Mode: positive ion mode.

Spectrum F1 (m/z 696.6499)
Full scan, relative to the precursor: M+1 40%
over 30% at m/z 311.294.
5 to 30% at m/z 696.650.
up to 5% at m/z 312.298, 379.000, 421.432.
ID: Ion formula C43H86NO5+; adduct and structure open. (p = 0.96). Eluted at 882 s. CE 30.
Ranked candidates for C43H86NO5 [M]+: 2-hydroxyethyl-methyl-bis(2-octadecanoyloxyethyl)azanium, CCCCCCCCCCCCCCCCCC(=O)OCC[N+](C)(CCO)CCOC(=O)CCCCCCCCCCCCCCCCC: 26% | something else: 74%
Fragment ions: 311.294 C20H39O2+ | 696.650 precursor

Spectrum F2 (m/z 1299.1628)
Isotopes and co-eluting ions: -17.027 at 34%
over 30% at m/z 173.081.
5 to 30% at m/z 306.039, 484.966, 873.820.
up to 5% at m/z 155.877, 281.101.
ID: Unassigned. Eluted at 860 s. CE 30.

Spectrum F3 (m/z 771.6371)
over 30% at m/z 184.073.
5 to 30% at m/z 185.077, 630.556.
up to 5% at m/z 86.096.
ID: [M+H]+ of SM 39:2;O2, C44H87N2O6P. (p = 0.94). Eluted at 889 s. CE 30.
Fragment ions: 184.073 C5H15NO4P+ | 630.556 C37H77NO4P+ (loss of C7H11NO2)

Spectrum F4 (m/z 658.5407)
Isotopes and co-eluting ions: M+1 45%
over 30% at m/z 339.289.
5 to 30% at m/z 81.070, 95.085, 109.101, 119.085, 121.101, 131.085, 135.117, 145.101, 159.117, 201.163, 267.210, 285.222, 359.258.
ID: Level 3: DG 18:1_20:5 | C41H68O5 | [M+NH4]+. Eluted at 868 s. CE 30.
Fragment ions: 81.070 C6H9+ | 95.085 C7H11+ | 109.101 C8H13+ | 119.085 C9H11+ | 121.101 C9H13+ | 131.085 C10H11+ | 135.117 C10H15+ | 145.101 C11H13+ | 159.117 C12H15+ | 201.163 C15H21+ | 267.210 C20H27+ | 285.222 C20H29O+ | 339.289 C21H39O3+ | 359.258 C23H35O3+

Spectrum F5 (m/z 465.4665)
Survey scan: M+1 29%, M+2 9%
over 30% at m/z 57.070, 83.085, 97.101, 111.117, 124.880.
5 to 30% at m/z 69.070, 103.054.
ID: Tentative composition C31H61O2+. (p = 0.62). Eluted at 896 s. CE 30.
Fragment ions: 57.070 C4H9+ | 69.070 C5H9+ | 83.085 C6H11+ | 97.101 C7H13+ | 111.117 C8H15+

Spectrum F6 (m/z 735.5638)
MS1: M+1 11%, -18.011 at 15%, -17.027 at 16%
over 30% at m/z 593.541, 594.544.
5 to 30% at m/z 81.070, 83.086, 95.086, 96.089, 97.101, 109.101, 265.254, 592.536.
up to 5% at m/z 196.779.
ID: Ion formula C39H80N2O8P+; adduct and structure open. Another ion of the same compound would help confirm this. (p = 0.94). Eluted at 876 s. CE 30.
Fragment ions: 81.070 C6H9+ | 83.086 C6H11+ | 95.086 C7H11+ | 97.101 C7H13+ | 109.101 C8H13+ | 594.544 C37H72NO4+ (loss of C2H8NO4P)

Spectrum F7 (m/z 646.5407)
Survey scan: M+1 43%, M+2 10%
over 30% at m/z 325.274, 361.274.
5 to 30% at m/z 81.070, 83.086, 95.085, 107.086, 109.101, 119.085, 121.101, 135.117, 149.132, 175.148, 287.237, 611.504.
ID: Head-group and chain ions give diacylglycerol: DG 17:1_20:4, C40H68O5, [M+NH4]+. Eluted at 879 s. CE 30.
Fragment ions: 81.070 C6H9+ | 83.086 C6H11+ | 95.085 C7H11+ | 107.086 C8H11+ | 109.101 C8H13+ | 119.085 C9H11+ | 121.101 C9H13+ | 135.117 C10H15+ | 149.132 C11H17+ | 175.148 C13H19+ | 287.237 C20H31O+ | 325.274 C20H37O3+ | 611.504 C40H67O4+ (loss of H2O + NH3)

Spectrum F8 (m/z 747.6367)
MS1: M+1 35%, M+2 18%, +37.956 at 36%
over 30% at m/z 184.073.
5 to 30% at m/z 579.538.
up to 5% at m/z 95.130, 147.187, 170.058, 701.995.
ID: [M+H]+ of SM 37:0;O2, C42H87N2O6P (rule-based lipid annotation). Eluted at 899 s. CE 30.
Fragment ions: 184.073 C5H15NO4P+

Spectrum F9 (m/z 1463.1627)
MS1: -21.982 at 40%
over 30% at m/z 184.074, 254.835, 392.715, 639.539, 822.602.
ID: Not annotated. Eluted at 892 s. CE 30.

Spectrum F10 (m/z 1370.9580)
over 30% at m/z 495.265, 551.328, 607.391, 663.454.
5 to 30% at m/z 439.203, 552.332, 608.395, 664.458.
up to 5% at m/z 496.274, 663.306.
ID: No confident match or formula. Eluted at 857 s. CE 30.

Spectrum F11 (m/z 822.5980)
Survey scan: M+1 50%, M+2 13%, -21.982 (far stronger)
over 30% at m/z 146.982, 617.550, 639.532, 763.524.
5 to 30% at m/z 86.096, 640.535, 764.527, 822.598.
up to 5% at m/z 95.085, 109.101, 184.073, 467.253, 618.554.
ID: Ion formula C45H86NNaO8P+; adduct and structure open. Class: Glycerophospholipids. Another ion of the same compound would help confirm this. (p = 0.98) May be an in-source fragment of F9. Eluted at 891 s. CE 30.
Fragment ions: 86.096 C5H12N+ | 146.982 C2H5NaO4P+ | 467.253 C23H41NaO6P+ | 617.550 C40H73O4+ | 763.524 C42H77NaO8P+ (loss of C3H9N) | 822.598 precursor

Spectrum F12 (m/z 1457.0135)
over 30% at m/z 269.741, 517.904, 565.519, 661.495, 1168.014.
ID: No annotation. Eluted at 853 s. CE 30.

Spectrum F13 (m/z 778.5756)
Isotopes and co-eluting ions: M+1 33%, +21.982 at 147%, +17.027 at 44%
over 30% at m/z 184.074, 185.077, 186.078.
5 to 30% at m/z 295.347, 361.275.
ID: Formula only (level 4): ion C45H81NO7P+; adduct uncertain. Eluted at 882 s. CE 30.
Fragment ions: 184.074 C5H15NO4P+

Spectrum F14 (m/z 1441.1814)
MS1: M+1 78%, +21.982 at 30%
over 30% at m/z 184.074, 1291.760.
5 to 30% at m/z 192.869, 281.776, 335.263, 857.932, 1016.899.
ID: No annotation. Eluted at 866 s. CE 30.

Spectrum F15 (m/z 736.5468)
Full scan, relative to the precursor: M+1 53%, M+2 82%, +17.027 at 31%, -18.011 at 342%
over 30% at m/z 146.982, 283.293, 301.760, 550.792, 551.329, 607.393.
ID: Unknown. Eluted at 849 s. CE 30.

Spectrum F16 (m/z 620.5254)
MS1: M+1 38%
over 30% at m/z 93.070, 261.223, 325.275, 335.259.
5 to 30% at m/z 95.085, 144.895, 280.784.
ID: Ion formula C38H70NO5+; adduct and structure open. Class: Glycerolipids. (p = 0.91). Eluted at 865 s. CE 30.
Fragment ions: 93.070 C7H9+ | 95.085 C7H11+ | 325.275 C23H35N+• | 335.259 C24H33N+•

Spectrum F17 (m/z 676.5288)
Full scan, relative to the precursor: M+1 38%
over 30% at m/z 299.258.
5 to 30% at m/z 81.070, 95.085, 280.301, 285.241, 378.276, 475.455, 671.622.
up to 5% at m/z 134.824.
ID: C37H75NO7P+; most likely C37H74NO7P as [M+H]+. No structure assigned. Class: Glycerophospholipids. (p = 0.97). Eluted at 875 s. CE 30.
Fragment ions: 81.070 C6H9+ | 95.085 C7H11+ | 285.241 C17H33O3+ | 299.258 C18H35O3+ | 378.276 C19H41NO4P+

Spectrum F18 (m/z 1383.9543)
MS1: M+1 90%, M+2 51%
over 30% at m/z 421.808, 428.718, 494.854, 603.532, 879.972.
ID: No confident match or formula. Eluted at 859 s. CE 30.

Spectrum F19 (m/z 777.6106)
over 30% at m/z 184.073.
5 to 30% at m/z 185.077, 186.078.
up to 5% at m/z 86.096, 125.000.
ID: Ion formula C42H86N2O8P+; adduct and structure open. Another ion of the same compound would help confirm this. (p = 0.93). Eluted at 862 s. CE 30.
Fragment ions: 184.073 C5H15NO4P+

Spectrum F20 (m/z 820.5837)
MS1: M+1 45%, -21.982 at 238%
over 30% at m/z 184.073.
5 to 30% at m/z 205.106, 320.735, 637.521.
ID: Ion formula C45H84NNaO8P+; adduct and structure open. Class: Glycerophospholipids. Another ion of the same compound would help confirm this. (p = 0.95). Eluted at 849 s. CE 30.
Fragment ions: 205.106 C9H17O5+

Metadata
Sample origin: Caenorhabditis elegans
Mass spectrometer: Thermo Orbitrap ID-X Tribrid
Sample: genotype: wild type; time: day 1 adult; medium: NGM plates with OP50, 51 mM NaCl; method: positive mode lipidomics, C18; material: whole worms (day 1 adults); sample source: C.Elegans tissue
Project: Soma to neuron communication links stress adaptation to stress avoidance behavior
